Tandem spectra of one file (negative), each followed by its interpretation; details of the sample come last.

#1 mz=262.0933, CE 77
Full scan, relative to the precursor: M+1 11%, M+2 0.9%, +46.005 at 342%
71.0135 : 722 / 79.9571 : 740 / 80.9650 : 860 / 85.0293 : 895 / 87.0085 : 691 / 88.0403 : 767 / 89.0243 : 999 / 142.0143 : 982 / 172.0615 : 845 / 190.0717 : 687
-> Ion formula probably C10H16NO7-. RT 812 s.
Peaks:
71.0135: C3H3O2-
85.0293: C4H5O2-
87.0085: C3H3O3-
88.0403: C3H6NO2-
89.0243: C3H5O3-
142.0143: C5H4NO4-
172.0615: C7H10NO4-
190.0717: C7H12NO5-

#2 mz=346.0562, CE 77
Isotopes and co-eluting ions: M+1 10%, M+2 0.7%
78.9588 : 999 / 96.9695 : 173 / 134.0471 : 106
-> Level 2: adenosine 5'-monophosphate | C10H14N5O7P | [M-H]- | c1nc2c(N)ncnc2n1C1OC(COP(=O)(O)O)C(O)C1O Ambiguous: 3'-AMP (Nc1ncnc2c1ncn2C1OC(CO)C(OP(=O)(O)O)C1O) fits too. RT 817 s.
Peaks:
78.9588: O3P-
96.9695: H2O4P-
134.0471: C5H4N5-

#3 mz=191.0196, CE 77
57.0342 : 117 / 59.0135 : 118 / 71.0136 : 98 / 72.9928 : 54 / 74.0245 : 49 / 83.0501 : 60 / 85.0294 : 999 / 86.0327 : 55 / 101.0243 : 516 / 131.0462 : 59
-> Likely formula C6H8O7 ([M-H]-, ion C6H7O7-). RT 819 s.
Peaks:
57.0342: C3H5O-
59.0135: C2H3O2-
71.0136: C3H3O2-
72.9928: C2HO3-
85.0294: C4H5O2-
101.0243: C4H5O3-
Structure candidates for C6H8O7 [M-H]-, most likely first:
Citric acid, O=C(O)CC(O)(CC(=O)O)C(=O)O 0.04
3-hydroxypropane-1,1,3-tricarboxylic acid, O=C(O)C(O)CC(C(=O)O)C(=O)O 0.03
Glucaro-1,4-lactone, O=C1OC(C(O)C(=O)O)C(O)C1O 0.03
not listed 0.90

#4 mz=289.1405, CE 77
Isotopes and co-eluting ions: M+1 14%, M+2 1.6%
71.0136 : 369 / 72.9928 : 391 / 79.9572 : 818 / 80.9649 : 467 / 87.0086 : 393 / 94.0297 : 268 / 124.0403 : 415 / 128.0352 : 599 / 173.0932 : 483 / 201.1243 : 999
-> Composition C12H21N2O6-; not identified further. RT 816 s.
Peaks:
71.0136: C3H3O2-
72.9928: C2HO3-
87.0086: C3H3O3-
94.0297: C5H4NO-
124.0403: C6H6NO2-
128.0352: C5H6NO3-
173.0932: C7H13N2O3-
201.1243: C9H17N2O3-

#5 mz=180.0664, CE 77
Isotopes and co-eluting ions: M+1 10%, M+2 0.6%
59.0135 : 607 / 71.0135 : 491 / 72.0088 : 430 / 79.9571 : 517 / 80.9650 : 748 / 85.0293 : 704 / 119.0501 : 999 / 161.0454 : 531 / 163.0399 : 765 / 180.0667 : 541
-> Composition C9H10NO3-; not identified further. RT 792 s.
Peaks:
59.0135: C2H3O2-
71.0135: C3H3O2-
72.0088: C2H2NO2-
85.0293: C4H5O2-
119.0501: C8H7O-
163.0399: C9H7O3-
180.0667: C9H10NO3- precursor

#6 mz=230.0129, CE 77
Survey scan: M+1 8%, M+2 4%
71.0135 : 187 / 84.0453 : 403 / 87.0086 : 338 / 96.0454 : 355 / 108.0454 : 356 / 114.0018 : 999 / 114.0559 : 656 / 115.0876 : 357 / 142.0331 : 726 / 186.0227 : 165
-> Ion formula probably C8H8NO5S-. RT 834 s.
Peaks:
71.0135: C3H3O2-
84.0453: C4H6NO-
87.0086: C3H3O3-
96.0454: C5H6NO-
108.0454: C6H6NO-
114.0018: C4H4NOS-
114.0559: C5H8NO2-
142.0331: C6H8NOS-
186.0227: C7H8NO3S-
Structure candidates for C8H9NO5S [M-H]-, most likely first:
O=C(O)C1CSC2(C(=O)O)CCC(=O)N12 0.04
2-(2-oxo-5-sulfanylidenepyrrolidin-1-yl)butanedioic acid, O=C(O)CC(C(=O)O)N1C(=O)CCC1=S 0.03
Paracetamol sulfate, CC(=O)Nc1ccc(OS(=O)(=O)O)cc1 0.03
not listed 0.90

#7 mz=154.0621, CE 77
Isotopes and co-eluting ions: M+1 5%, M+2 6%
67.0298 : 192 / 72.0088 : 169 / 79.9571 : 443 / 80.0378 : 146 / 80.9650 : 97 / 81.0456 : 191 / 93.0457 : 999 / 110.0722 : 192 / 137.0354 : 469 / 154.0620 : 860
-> Composition C6H8N3O2-; not identified further. RT 830 s.
Peaks:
67.0298: C3H3N2-
72.0088: C2H2NO2-
80.0378: C4H4N2-•
81.0456: C4H5N2-
93.0457: C5H5N2-
110.0722: C5H8N3-
137.0354: C6H5N2O2-
154.0620: C6H8N3O2- precursor

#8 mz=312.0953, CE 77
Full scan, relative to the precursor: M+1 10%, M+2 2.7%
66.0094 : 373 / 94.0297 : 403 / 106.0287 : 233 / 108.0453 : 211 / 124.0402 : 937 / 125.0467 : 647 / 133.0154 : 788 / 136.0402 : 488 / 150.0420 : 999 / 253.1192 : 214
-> Likely formula C11H15N5O6 ([M-H]-, ion C11H14N5O6-). RT 794 s.
Peaks:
94.0297: C5H4NO-
106.0287: C4H2N4-•
108.0453: C6H6NO-
124.0402: C6H6NO2-
125.0467: C4H5N4O-
136.0402: C7H6NO2-
150.0420: C5H4N5O-

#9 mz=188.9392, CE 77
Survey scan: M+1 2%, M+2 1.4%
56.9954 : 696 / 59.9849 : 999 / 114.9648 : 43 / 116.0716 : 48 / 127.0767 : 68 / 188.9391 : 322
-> Unknown. RT 793 s.

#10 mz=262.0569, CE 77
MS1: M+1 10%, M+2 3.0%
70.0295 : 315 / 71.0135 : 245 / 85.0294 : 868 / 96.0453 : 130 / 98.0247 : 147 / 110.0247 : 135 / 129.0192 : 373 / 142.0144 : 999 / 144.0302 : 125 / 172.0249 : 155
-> Likely formula C9H13NO8 ([M-H]-, ion C9H12NO8-). RT 830 s.
Peaks:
70.0295: C3H4NO-
71.0135: C3H3O2-
85.0294: C4H5O2-
96.0453: C5H6NO-
98.0247: C4H4NO2-
110.0247: C5H4NO2-
129.0192: C5H5O4-
142.0144: C5H4NO4-
144.0302: C5H6NO4-
172.0249: C6H6NO5-

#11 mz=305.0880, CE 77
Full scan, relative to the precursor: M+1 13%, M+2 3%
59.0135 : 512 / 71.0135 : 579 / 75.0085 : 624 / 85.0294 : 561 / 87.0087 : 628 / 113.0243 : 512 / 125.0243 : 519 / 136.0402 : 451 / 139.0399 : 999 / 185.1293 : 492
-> Composition C12H17O9-; not identified further. Another ion of the same compound would help confirm this. RT 794 s.
Peaks:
59.0135: C2H3O2-
71.0135: C3H3O2-
75.0085: C2H3O3-
85.0294: C4H5O2-
87.0087: C3H3O3-
113.0243: C5H5O3-
125.0243: C6H5O3-
139.0399: C7H7O3-

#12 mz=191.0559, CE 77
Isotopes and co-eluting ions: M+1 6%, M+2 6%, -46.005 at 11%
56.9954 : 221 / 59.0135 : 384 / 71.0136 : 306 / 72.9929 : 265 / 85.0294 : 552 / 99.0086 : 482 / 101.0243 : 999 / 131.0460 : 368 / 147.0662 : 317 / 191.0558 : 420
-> Composition C7H11O6-; not identified further. RT 800 s.
Peaks:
59.0135: C2H3O2-
71.0136: C3H3O2-
72.9929: C2HO3-
85.0294: C4H5O2-
99.0086: C4H3O3-
101.0243: C4H5O3-
147.0662: C6H11O4-
191.0558: C7H11O6- precursor

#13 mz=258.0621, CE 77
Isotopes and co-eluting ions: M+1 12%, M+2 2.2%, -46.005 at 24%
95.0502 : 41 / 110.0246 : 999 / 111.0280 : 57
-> Ion formula probably C10H12NO7-. RT 838 s.
Peaks:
95.0502: C6H7O-
110.0246: C5H4NO2-

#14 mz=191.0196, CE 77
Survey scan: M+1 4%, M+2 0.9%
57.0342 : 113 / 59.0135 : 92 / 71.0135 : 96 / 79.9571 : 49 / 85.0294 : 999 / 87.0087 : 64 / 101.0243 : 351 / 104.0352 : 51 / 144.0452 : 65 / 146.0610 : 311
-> Likely formula C6H8O7 ([M-H]-, ion C6H7O7-). RT 841 s.
Peaks:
57.0342: C3H5O-
59.0135: C2H3O2-
71.0135: C3H3O2-
85.0294: C4H5O2-
87.0087: C3H3O3-
101.0243: C4H5O3-
Structure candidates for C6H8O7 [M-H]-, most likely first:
Citric acid, O=C(O)CC(O)(CC(=O)O)C(=O)O 0.04
3-hydroxypropane-1,1,3-tricarboxylic acid, O=C(O)C(O)CC(C(=O)O)C(=O)O 0.03
Glucaro-1,4-lactone, O=C1OC(C(O)C(=O)O)C(O)C1O 0.03
not listed 0.90

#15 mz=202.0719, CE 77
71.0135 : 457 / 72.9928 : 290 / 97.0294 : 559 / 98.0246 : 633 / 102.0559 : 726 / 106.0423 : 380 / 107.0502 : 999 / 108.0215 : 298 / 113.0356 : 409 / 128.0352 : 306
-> Composition C8H12NO5-; not identified further. RT 793 s.
Peaks:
71.0135: C3H3O2-
72.9928: C2HO3-
97.0294: C5H5O2-
98.0246: C4H4NO2-
102.0559: C4H8NO2-
106.0423: C7H6O-•
107.0502: C7H7O-
108.0215: C6H4O2-•
128.0352: C5H6NO3-

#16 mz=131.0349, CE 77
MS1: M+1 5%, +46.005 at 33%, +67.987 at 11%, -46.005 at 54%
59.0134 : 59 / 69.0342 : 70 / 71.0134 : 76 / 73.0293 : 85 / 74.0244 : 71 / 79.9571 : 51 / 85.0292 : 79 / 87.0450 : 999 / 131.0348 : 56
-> Composition C5H7O4-; not identified further. RT 837 s.
Peaks:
59.0134: C2H3O2-
69.0342: C4H5O-
71.0134: C3H3O2-
73.0293: C3H5O2-
85.0292: C4H5O2-
87.0450: C4H7O2-
131.0348: C5H7O4- precursor

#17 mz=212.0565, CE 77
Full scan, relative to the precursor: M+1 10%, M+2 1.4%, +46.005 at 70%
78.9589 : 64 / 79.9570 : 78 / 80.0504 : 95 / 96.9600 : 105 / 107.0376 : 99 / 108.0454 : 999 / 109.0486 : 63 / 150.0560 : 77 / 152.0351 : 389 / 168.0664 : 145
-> Composition C9H10NO5-; not identified further. RT 812 s.
Peaks:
80.0504: C5H6N-
108.0454: C6H6NO-
150.0560: C8H8NO2-
152.0351: C7H6NO3-
168.0664: C8H10NO3-

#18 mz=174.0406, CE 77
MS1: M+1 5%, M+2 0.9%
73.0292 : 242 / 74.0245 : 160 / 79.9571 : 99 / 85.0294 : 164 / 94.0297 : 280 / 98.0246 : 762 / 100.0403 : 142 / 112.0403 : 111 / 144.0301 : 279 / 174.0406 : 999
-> Composition C6H8NO5-; not identified further. RT 819 s.
Peaks:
73.0292: C3H5O2-
74.0245: C2H4NO2-
85.0294: C4H5O2-
94.0297: C5H4NO-
98.0246: C4H4NO2-
100.0403: C4H6NO2-
112.0403: C5H6NO2-
144.0301: C5H6NO4-
174.0406: C6H8NO5- precursor

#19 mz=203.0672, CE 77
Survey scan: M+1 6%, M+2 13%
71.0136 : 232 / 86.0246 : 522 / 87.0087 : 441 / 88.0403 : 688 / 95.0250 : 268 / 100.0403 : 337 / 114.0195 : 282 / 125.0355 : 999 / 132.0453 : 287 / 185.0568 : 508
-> Likely formula C7H12N2O5 ([M-H]-, ion C7H11N2O5-). RT 841 s.
Peaks:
71.0136: C3H3O2-
86.0246: C3H4NO2-
87.0087: C3H3O3-
88.0403: C3H6NO2-
95.0250: C4H3N2O-
100.0403: C4H6NO2-
114.0195: C4H4NO3-
125.0355: C5H5N2O2-
185.0568: C7H9N2O4-

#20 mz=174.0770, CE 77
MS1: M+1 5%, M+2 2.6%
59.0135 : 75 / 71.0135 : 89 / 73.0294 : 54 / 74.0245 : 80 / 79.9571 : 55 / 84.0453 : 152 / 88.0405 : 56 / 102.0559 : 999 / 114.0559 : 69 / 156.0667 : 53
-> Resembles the [M-H]- spectrum of glutamic acid (NC(CCC(=O)O)C(=O)O, m/z 146.0459); the precursor differs by +C2H4. So [M-H]- of C7H13NO4. Treat the relationship as a lead only. RT 800 s.
Peaks:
59.0135: C2H3O2-
71.0135: C3H3O2-
73.0294: C3H5O2-
74.0245: C2H4NO2-
84.0453: C4H6NO-
102.0559: C4H8NO2-
156.0667: C7H10NO3-

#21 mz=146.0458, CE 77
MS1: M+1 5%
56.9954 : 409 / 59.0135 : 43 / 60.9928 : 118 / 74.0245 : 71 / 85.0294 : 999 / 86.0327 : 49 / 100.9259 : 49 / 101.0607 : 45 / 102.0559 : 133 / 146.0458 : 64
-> Likely formula C5H9NO4 ([M-H]-, ion C5H8NO4-). RT 822 s.
Peaks:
59.0135: C2H3O2-
60.9928: CHO3-
74.0245: C2H4NO2-
85.0294: C4H5O2-
102.0559: C4H8NO2-
146.0458: C5H8NO4- precursor
Structure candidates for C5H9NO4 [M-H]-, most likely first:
3-Aminopentanedioic acid, NC(CC(=O)O)CC(=O)O 0.21
not listed 0.79

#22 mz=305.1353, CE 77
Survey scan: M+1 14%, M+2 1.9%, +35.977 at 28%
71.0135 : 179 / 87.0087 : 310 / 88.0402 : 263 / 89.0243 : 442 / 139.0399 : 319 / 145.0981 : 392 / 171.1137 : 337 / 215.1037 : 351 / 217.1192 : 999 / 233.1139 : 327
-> Likely formula C12H22N2O7 ([M-H]-, ion C12H21N2O7-). RT 835 s.
Peaks:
71.0135: C3H3O2-
87.0087: C3H3O3-
88.0402: C3H6NO2-
89.0243: C3H5O3-
139.0399: C7H7O3-
145.0981: C6H13N2O2-
171.1137: C8H15N2O2-
215.1037: C9H15N2O4-
217.1192: C9H17N2O4-
233.1139: C9H17N2O5-

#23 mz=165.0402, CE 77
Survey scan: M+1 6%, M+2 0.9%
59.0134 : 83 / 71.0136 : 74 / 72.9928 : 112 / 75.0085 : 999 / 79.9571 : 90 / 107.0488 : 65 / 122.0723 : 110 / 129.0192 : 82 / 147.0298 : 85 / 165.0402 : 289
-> Composition C5H9O6-; not identified further. Class: Organooxygen compounds. RT 803 s.
Peaks:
59.0134: C2H3O2-
71.0136: C3H3O2-
72.9928: C2HO3-
75.0085: C2H3O3-
129.0192: C5H5O4-
147.0298: C5H7O5-
165.0402: C5H9O6- precursor

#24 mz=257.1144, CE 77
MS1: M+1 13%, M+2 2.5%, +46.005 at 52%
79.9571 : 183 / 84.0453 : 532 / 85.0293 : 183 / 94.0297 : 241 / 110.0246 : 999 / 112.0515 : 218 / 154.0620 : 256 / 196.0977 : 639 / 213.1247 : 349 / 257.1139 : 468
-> Ion formula probably C11H17N2O5-. RT 808 s.
Peaks:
84.0453: C4H6NO-
85.0293: C4H5O2-
94.0297: C5H4NO-
110.0246: C5H4NO2-
196.0977: C10H14NO3-
213.1247: C10H17N2O3-
257.1139: C11H17N2O5- precursor

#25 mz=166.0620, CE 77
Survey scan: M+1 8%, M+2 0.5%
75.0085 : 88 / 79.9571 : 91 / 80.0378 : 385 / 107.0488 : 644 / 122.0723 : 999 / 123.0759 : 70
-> Likely formula C7H9N3O2 ([M-H]-, ion C7H8N3O2-). RT 825 s.
Peaks:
80.0378: C4H4N2-•
107.0488: C5H5N3-•
122.0723: C6H8N3-
Structure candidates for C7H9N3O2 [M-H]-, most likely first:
Spinacine, O=C(O)C1Cc2[nH]cnc2CN1 0.14
not listed 0.86

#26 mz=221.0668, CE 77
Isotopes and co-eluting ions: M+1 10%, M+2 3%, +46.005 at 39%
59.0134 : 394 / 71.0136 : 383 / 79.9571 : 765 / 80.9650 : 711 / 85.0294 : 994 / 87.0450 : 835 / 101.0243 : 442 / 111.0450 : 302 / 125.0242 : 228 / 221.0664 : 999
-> Likely formula C8H14O7 ([M-H]-, ion C8H13O7-). RT 804 s.
Peaks:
59.0134: C2H3O2-
71.0136: C3H3O2-
85.0294: C4H5O2-
87.0450: C4H7O2-
101.0243: C4H5O3-
111.0450: C6H7O2-
125.0242: C6H5O3-
221.0664: C8H13O7- precursor

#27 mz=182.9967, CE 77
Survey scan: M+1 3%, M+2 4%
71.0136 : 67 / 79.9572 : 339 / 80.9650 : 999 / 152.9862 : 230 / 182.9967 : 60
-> Best formula C4H8O6S as [M-H]-; not identified further. RT 815 s.
Peaks:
71.0136: C3H3O2-
80.9650: HO3S-
152.9862: C3H5O5S-
182.9967: C4H7O6S- precursor

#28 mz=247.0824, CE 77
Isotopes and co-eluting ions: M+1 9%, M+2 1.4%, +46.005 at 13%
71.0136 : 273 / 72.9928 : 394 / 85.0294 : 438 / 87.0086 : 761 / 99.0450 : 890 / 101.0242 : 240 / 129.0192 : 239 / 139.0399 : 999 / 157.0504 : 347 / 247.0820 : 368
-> Likely formula C10H16O7 ([M-H]-, ion C10H15O7-). RT 797 s.
Peaks:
71.0136: C3H3O2-
72.9928: C2HO3-
85.0294: C4H5O2-
87.0086: C3H3O3-
99.0450: C5H7O2-
101.0242: C4H5O3-
129.0192: C5H5O4-
139.0399: C7H7O3-
157.0504: C7H9O4-
247.0820: C10H15O7- precursor

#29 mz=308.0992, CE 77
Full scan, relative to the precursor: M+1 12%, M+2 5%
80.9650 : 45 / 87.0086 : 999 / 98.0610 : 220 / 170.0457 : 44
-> [M-H]- of N-acetylneuraminate (C11H19NO9); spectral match. CC(=O)NC1C(O)CC(O)(C(=O)O)OC1C(O)C(O)CO Could also be Aceneuramic acid (CC(=O)NC(C(O)CC(=O)C(=O)O)C(O)C(O)C(O)CO). RT 802 s.
Peaks:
87.0086: C3H3O3-
98.0610: C5H8NO-
170.0457: C7H8NO4-

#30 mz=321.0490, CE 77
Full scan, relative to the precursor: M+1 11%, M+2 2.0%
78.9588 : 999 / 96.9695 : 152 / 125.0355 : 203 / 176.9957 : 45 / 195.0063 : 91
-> Putatively Thymidine 5'-monophosphate (C10H15N2O8P, [M-H]-): Cc1cn(C2CC(O)C(COP(=O)(O)O)O2)c(=O)[nH]c1=O. RT 783 s.
Peaks:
78.9588: O3P- metaphosphate
96.9695: H2O4P- dihydrogen phosphate
125.0355: C5H5N2O2- (*n1cc(C)c(=O)[nH]c1=O)
176.9957: C5H6O5P-
195.0063: C5H8O6P- (*C1CC(O)C(COP(=O)(O)O)O1)

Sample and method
Species named by the depositors: Mus musculus
MS platform: Thermo Q Exactive Orbitrap
Run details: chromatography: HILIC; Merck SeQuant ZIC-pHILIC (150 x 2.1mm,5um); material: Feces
Dataset: Human to mouse microbiota transfer model demonstrates disease-modifying effects of the short-chain fatty acid biotherapy modified microbiota
Repository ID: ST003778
